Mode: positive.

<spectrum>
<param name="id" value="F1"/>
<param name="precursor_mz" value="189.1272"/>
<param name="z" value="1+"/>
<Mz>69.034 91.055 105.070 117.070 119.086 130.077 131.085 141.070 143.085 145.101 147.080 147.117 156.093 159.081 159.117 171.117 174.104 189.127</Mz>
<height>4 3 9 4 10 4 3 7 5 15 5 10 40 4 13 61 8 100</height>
<label>"C4H5O+" "C7H7+" "C8H9+" "C9H9+" "C9H11+" "" "C10H11+" "C11H9+" "C11H11+" "C11H13+" "C10H11O+" "C11H15+" "C12H12+•" "C11H11O+" "C12H15+" "C13H15+" "C12H14O+•" "C13H17O+ (precursor)"</label>
</spectrum>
Composition C13H17O+; not identified further. Energy setting: 27.5.

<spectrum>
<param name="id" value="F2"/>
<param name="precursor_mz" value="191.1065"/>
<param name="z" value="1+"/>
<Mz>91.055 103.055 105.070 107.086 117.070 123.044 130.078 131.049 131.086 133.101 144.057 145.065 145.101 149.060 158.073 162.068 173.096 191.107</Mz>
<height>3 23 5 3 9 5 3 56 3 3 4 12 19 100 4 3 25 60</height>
<label>"" "C8H7+" "C8H9+" "" "C9H9+" "C7H7O2+" "" "C9H7O+" "" "" "" "C10H9O+" "C11H13+" "C9H9O2+" "" "" "C12H13O+" "C12H15O2+ (precursor)"</label>
</spectrum>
Composition C12H15O2+; not identified further. Energy setting: 27.5.

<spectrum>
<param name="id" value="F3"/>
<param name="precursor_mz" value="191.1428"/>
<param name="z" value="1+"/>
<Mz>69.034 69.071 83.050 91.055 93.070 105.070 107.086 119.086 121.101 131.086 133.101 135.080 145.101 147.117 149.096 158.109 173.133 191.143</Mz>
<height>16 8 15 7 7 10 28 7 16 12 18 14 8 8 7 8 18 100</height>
<label>"C4H5O+" "C5H9+" "C5H7O+" "C7H7+" "C7H9+" "C8H9+" "C8H11+" "C9H11+" "C9H13+" "C10H11+" "C10H13+" "C9H11O+" "C11H13+" "C11H15+" "C10H13O+" "C12H14+•" "C13H17+" "C13H19O+ (precursor)"</label>
</spectrum>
Composition C13H19O+; not identified further. Energy setting: 27.5.

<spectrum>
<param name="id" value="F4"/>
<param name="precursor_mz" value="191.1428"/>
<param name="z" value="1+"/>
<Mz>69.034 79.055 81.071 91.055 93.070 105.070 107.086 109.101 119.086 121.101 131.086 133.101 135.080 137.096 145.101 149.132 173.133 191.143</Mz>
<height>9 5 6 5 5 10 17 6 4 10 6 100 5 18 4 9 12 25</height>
<label>"C4H5O+" "C6H7+" "C6H9+" "C7H7+" "C7H9+" "C8H9+" "C8H11+" "C8H13+" "C9H11+" "C9H13+" "C10H11+" "C10H13+" "C9H11O+" "C9H13O+" "C11H13+" "C11H17+" "C13H17+" "C13H19O+ (precursor)"</label>
</spectrum>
Composition C13H19O+; not identified further. Energy setting: 27.5.
Structure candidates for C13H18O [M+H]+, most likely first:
- 0.21 4-(2,6,6-trimethylcyclohex-2-en-1-ylidene)but-3-en-2-one, CC(=O)C=C=C1C(C)=CCCC1(C)C
- 0.04 4-(2,4,4-trimethylcyclohexa-1,5-dien-1-yl)but-3-en-2-one, CC(=O)C=CC1=C(C)CC(C)(C)C=C1
- 0.75 none of these

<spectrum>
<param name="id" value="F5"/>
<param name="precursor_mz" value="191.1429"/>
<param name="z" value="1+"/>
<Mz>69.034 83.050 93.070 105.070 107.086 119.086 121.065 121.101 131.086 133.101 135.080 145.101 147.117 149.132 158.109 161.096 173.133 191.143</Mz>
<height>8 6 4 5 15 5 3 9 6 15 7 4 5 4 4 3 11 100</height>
<label>"C4H5O+" "C5H7O+" "C7H9+" "C8H9+" "C8H11+" "C9H11+" "C8H9O+" "C9H13+" "C10H11+" "C10H13+" "C9H11O+" "C11H13+" "C11H15+" "C11H17+" "C12H14+•" "" "C13H17+" "C13H19O+ (precursor)"</label>
</spectrum>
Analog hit: Dihydrojasmonic Acid | CCCCCC1C(=O)CCC1CC(=O)O | [M+H-2H2O]+ | delta +14.0157 | +CH2. Ion formula C13H19O+. Probably one more CH2 (methylated form or homolog); the site is not known. Treat the relationship as a lead only. Energy setting: 27.5.

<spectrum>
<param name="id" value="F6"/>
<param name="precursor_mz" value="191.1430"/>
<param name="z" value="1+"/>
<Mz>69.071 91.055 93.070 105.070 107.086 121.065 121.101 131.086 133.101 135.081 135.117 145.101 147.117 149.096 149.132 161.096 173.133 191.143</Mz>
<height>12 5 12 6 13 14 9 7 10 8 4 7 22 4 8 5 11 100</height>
<label>"C5H9+" "C7H7+" "C7H9+" "C8H9+" "C8H11+" "C8H9O+" "C9H13+" "C10H11+" "C10H13+" "C9H11O+" "C10H15+" "C11H13+" "C11H15+" "C10H13O+" "C11H17+" "" "C13H17+" "C13H19O+ (precursor)"</label>
</spectrum>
Level 3: related to the [M+H-2H2O]+ ion of Dihydrojasmonic Acid, CCCCCC1C(=O)CCC1CC(=O)O, with +CH2 (+14.0157 Da). That gives C13H19O+. Most simply one more CH2 (methylated form or homolog), position undetermined. The scaffold is a hypothesis. Energy setting: 27.5.

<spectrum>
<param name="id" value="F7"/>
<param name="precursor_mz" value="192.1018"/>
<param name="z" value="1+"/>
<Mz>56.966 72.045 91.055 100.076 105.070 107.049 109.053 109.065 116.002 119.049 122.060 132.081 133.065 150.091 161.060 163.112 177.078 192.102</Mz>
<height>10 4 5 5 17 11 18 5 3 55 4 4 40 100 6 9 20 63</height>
<label>"" "C3H6NO+" "C7H7+" "C5H10NO+" "C8H9+" "C7H7O+" "C6H7NO+•" "C7H9O+" "" "C8H7O+" "" "C9H10N+" "C9H9O+" "C9H12NO+" "C10H9O2+" "" "C10H11NO2+•" "C11H14NO2+ (precursor)"</label>
</spectrum>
Composition C11H14NO2+; not identified further. Energy setting: 27.5.

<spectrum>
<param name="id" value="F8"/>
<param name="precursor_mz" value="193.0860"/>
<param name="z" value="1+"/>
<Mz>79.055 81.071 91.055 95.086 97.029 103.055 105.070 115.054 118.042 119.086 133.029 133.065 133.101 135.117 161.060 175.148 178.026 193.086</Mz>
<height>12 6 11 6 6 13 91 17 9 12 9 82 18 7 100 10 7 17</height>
<label>"C6H7+" "C6H9+" "C7H7+" "C7H11+" "C5H5O2+" "C8H7+" "C8H9+" "C9H7+" "" "C9H11+" "C8H5O2+" "C9H9O+" "" "" "C10H9O2+" "" "" "C11H13O3+ (precursor)"</label>
</spectrum>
Composition C11H13O3+; not identified further. Energy setting: 27.5.

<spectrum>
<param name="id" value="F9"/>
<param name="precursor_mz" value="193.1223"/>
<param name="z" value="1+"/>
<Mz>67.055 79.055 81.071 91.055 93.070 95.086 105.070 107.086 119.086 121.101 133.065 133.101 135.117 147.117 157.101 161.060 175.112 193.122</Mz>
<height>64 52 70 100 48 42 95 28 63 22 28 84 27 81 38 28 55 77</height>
<label>"C5H7+" "C6H7+" "C6H9+" "C7H7+" "C7H9+" "C7H11+" "C8H9+" "C8H11+" "C9H11+" "C9H13+" "C9H9O+" "C10H13+" "C10H15+" "C11H15+" "C12H13+" "" "C12H15O+" "C12H17O2+ (precursor)"</label>
</spectrum>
Composition C12H17O2+; not identified further. Energy setting: 27.5.

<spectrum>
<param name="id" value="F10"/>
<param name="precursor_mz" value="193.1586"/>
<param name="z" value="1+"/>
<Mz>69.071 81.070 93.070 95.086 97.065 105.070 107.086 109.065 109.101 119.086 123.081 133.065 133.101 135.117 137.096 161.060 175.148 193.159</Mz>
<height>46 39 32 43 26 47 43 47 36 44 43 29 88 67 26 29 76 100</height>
<label>"C5H9+" "C6H9+" "C7H9+" "C7H11+" "C6H9O+" "C8H9+" "C8H11+" "C7H9O+" "C8H13+" "C9H11+" "C8H11O+" "" "C10H13+" "C10H15+" "C9H13O+" "" "C13H19+" "C13H21O+ (precursor)"</label>
</spectrum>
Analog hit: 12-Hydroxy lauric acid | O=C(O)CCCCCCCCCCCO | [M+H-2H2O]+ | delta +12.0000 | +C. Ion formula C13H21O+. The link is tentative. Energy setting: 27.5.

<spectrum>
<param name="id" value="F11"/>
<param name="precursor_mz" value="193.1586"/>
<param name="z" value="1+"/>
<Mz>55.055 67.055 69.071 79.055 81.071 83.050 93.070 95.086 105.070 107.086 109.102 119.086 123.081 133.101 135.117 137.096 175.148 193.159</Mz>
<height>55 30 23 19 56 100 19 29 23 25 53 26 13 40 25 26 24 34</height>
<label>"C4H7+" "C5H7+" "C5H9+" "C6H7+" "C6H9+" "C5H7O+" "C7H9+" "C7H11+" "C8H9+" "C8H11+" "C8H13+" "C9H11+" "C8H11O+" "C10H13+" "C10H15+" "C9H13O+" "C13H19+" "C13H21O+ (precursor)"</label>
</spectrum>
Composition C13H21O+; not identified further. Energy setting: 27.5.
Structure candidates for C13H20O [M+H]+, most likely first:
- 0.17 pseudoionone, CC(=O)C=CC=C(C)CCC=C(C)C
- 0.09 Ionone, CC(=O)C=CC1C(C)=CCCC1(C)C
- 0.03 8-methyl-5-propan-2-ylnona-3,6,8-trien-2-one, C=C(C)C=CC(C=CC(C)=O)C(C)C
- 0.71 none of these

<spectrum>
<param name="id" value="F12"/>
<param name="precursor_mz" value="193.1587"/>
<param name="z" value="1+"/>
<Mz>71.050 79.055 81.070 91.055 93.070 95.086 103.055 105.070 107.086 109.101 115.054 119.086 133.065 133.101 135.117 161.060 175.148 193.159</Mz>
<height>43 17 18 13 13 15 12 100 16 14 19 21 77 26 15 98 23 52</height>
<label>"C4H7O+" "C6H7+" "C6H9+" "C7H7+" "C7H9+" "C7H11+" "C8H7+" "C8H9+" "C8H11+" "C8H13+" "" "C9H11+" "" "C10H13+" "C10H15+" "" "C13H19+" "C13H21O+ (precursor)"</label>
</spectrum>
Composition C13H21O+; not identified further. Energy setting: 27.5.

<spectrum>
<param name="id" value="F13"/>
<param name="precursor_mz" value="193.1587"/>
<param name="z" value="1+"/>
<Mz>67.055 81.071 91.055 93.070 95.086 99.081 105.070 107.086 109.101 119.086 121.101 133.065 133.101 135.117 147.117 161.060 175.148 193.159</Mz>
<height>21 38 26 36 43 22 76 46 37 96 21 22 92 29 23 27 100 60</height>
<label>"C5H7+" "C6H9+" "C7H7+" "C7H9+" "C7H11+" "C6H11O+" "C8H9+" "C8H11+" "C8H13+" "C9H11+" "C9H13+" "" "C10H13+" "C10H15+" "C11H15+" "" "C13H19+" "C13H21O+ (precursor)"</label>
</spectrum>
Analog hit: 12-Hydroxy lauric acid | O=C(O)CCCCCCCCCCCO | [M+H-2H2O]+ | delta +12.0000 | +C. Ion formula C13H21O+. Treat the relationship as a lead only. Energy setting: 27.5.

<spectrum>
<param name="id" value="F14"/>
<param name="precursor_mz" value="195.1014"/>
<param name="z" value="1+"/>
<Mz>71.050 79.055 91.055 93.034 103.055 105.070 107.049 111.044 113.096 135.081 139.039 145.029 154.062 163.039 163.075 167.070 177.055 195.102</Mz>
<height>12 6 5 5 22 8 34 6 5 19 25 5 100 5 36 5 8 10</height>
<label>"C4H7O+" "C6H7+" "C7H7+" "C6H5O+" "C8H7+" "C8H9+" "C7H7O+" "C6H7O2+" "C7H13O+" "C9H11O+" "C7H7O3+" "" "C8H10O3+•" "" "C10H11O2+" "C9H11O3+" "" "C11H15O3+ (precursor)"</label>
</spectrum>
C11H15O3+; most likely C11H14O3 as [M+H]+. No structure assigned. Energy setting: 27.5.
Structure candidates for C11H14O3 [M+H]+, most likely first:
- 0.49 Methoxyeugenol, C=CCc1cc(OC)c(O)c(OC)c1
- 0.51 none of these

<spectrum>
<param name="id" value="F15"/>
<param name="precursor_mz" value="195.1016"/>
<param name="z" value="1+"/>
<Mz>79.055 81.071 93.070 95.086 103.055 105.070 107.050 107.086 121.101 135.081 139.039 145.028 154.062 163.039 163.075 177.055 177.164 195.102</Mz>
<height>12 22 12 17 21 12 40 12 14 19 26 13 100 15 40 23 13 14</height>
<label>"C6H7+" "C6H9+" "C7H9+" "C7H11+" "C8H7+" "C8H9+" "C7H7O+" "C8H11+" "C9H13+" "C9H11O+" "C7H7O3+" "" "C8H10O3+•" "" "C10H11O2+" "" "" "C11H15O3+ (precursor)"</label>
</spectrum>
C11H15O3+; most likely C11H14O3 as [M+H]+. No structure assigned. Energy setting: 27.5.
Structure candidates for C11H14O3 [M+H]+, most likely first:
- 0.49 Methoxyeugenol, C=CCc1cc(OC)c(O)c(OC)c1
- 0.51 none of these

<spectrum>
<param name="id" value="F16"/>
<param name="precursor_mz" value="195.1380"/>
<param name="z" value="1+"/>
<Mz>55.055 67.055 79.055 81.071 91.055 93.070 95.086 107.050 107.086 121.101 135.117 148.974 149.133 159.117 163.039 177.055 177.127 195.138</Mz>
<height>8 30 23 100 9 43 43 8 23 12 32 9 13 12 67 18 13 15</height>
<label>"C4H7+" "C5H7+" "C6H7+" "C6H9+" "C7H7+" "C7H9+" "C7H11+" "C7H7O+" "C8H11+" "C9H13+" "C10H15+" "" "C11H17+" "C12H15+" "" "" "C12H17O+" "C12H19O2+ (precursor)"</label>
</spectrum>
Composition C12H19O2+; not identified further. Energy setting: 27.5.

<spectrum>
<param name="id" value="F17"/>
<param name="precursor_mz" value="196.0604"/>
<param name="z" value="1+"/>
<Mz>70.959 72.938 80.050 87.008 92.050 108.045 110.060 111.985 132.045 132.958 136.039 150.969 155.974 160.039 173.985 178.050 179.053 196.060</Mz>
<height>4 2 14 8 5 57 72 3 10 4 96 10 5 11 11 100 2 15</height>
<label>"" "" "C5H6N+" "C3H3O3+" "C6H6N+" "C6H6NO+" "C6H8NO+" "" "C8H6NO+" "" "C7H6NO2+" "" "" "C9H6NO2+" "" "C9H8NO3+" "" "C9H10NO4+ (precursor)"</label>
</spectrum>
C9H10NO4+; most likely C9H9NO4 as [M+H]+. No structure assigned. Energy setting: 27.5.

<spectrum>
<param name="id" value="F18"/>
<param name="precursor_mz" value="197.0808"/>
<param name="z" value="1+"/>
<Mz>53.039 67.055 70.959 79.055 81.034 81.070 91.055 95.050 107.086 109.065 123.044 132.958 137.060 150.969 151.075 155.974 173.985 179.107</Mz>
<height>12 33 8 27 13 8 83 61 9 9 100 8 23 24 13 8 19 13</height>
<label>"C4H5+" "C5H7+" "" "C6H7+" "C5H5O+" "C6H9+" "C7H7+" "C6H7O+" "C8H11+" "C7H9O+" "C7H7O2+" "" "C8H9O2+" "" "C9H11O2+" "" "" ""</label>
</spectrum>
C10H13O4+; most likely C10H12O4 as [M+H]+. No structure assigned. Energy setting: 27.5.
Structure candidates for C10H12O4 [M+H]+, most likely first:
- 0.08 COC(=O)CC1C=CC2OC(=O)CC12
- 0.06 COC(=O)C1C(=O)OC2C=CCCC21
- 0.86 none of these

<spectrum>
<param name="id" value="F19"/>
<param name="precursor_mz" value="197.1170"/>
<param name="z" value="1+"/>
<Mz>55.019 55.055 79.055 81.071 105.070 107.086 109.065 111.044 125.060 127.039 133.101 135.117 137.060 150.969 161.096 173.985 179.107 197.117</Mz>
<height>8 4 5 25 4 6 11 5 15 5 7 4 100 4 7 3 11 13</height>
<label>"" "" "C6H7+" "C6H9+" "" "" "C7H9O+" "C6H7O2+" "" "" "C10H13+" "C10H15+" "C8H9O2+" "" "C11H13O+" "" "C11H15O2+" "C11H17O3+ (precursor)"</label>
</spectrum>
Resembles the [M+H]+ spectrum of Terrein (CC=CC1=CC(=O)C(O)C1O, m/z 155.0703); the precursor differs by +C3H6. Ion C11H17O3+, neutral C11H16O3. The link is tentative. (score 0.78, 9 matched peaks). Energy setting: 27.5.

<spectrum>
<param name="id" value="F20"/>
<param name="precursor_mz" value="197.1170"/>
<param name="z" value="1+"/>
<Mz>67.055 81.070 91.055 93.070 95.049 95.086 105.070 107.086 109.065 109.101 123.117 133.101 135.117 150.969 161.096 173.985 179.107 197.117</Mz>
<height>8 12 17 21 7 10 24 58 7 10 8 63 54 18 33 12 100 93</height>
<label>"" "C6H9+" "C7H7+" "C7H9+" "C6H7O+" "C7H11+" "C8H9+" "C8H11+" "C7H9O+" "C8H13+" "C9H15+" "C10H13+" "C10H15+" "" "C11H13O+" "" "C11H15O2+" "C11H17O3+ (precursor)"</label>
</spectrum>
C11H16O3, seen as [M+H]+. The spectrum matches Loliolide, CC1(C)CC(O)CC2(C)OC(=O)C=C12 (MSI level 2). Energy setting: 27.5.

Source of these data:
Source given for the study: Lespedeza thunbergii subsp. Formosa
Mass spectrometer: Q Exactive
Study: Reference metabolome of Lespedeza thunbergii subsp. Formosa, several tissues, redundant spectra removed
